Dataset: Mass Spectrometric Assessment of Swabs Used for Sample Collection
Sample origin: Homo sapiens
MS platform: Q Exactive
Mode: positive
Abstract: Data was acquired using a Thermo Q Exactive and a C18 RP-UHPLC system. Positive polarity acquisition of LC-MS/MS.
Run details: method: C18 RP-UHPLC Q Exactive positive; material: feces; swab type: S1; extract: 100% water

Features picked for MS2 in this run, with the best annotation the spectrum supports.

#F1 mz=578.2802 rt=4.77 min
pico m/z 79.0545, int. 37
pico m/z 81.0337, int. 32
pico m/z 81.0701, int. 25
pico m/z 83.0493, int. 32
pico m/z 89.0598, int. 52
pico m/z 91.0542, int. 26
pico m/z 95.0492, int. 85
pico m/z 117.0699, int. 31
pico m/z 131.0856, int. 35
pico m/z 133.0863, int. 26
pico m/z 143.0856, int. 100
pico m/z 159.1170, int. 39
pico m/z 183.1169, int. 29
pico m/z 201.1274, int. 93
Ion C26H44NO13+, likely [M+NH4]+ of C26H40O13; structure open.
Annotated peaks: m/z 79.0545 C6H7+ | m/z 81.0337 C5H5O+ | m/z 81.0701 C6H9+ | m/z 83.0493 C5H7O+ | m/z 89.0598 C4H9O2+ | m/z 91.0542 C7H7+ | m/z 95.0492 C6H7O+ | m/z 117.0699 C9H9+ | m/z 131.0856 C10H11+ | m/z 143.0856 C11H11+ | m/z 159.1170 C12H15+ | m/z 183.1169 C14H15+ | m/z 201.1274 C14H17O+

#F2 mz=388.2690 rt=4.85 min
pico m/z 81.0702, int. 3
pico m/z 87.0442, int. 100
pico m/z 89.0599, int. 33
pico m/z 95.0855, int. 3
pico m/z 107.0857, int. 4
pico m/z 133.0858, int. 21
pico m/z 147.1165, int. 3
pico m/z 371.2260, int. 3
Composition C20H38NO6+; not identified further.
Annotated peaks: m/z 87.0442 C4H7O2+ | m/z 89.0599 C4H9O2+

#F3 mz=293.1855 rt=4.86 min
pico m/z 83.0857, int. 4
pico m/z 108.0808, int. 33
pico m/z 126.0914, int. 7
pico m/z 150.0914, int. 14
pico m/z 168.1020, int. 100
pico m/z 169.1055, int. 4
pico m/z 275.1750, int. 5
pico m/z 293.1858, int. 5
Composition C16H25N2O3+; not identified further.
Annotated peaks: m/z 108.0808 C7H10N+ | m/z 126.0914 C7H12NO+ | m/z 150.0914 C9H12NO+ | m/z 168.1020 C9H14NO2+ | m/z 275.1750 C16H23N2O2+ (loss of H2O) | m/z 293.1858 precursor

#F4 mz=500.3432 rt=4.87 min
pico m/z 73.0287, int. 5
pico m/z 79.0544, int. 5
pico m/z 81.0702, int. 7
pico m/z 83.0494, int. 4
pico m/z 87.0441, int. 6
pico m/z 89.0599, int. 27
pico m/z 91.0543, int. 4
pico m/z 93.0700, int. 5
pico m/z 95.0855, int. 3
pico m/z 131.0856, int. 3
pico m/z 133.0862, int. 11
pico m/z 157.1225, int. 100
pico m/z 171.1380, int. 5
Ion C23H50NO10+, likely [M+NH4]+ of C23H46O10; structure open.
Annotated peaks: m/z 73.0287 C3H5O2+ | m/z 79.0544 C6H7+ | m/z 81.0702 C6H9+ | m/z 87.0441 C4H7O2+ | m/z 89.0599 C4H9O2+ | m/z 91.0543 C7H7+ | m/z 93.0700 C7H9+ | m/z 157.1225 C9H17O2+ | m/z 171.1380 C10H19O2+
Structure candidates for C23H46O10 [M+NH4]+, most likely first: CCCCCCC(=O)OCCOCCOCCOCCOCCOCCOCCOCCO 43% | not listed 57%

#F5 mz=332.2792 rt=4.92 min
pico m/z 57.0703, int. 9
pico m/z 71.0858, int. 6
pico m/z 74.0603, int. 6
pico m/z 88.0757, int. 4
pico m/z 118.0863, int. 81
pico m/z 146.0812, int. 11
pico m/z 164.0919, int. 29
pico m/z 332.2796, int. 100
Level 3: related to the [M+H]+ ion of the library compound, CCCCCCCCCCCCC(=O)NC(C(=O)O)C(C)C, with +H2O (+18.0106 Da). Ion formula C18H38NO4+. The link is tentative.
Annotated peaks: m/z 57.0703 C4H9+ | m/z 71.0858 C5H11+ | m/z 74.0603 C3H8NO+ | m/z 118.0863 C5H12NO2+ | m/z 332.2796 precursor
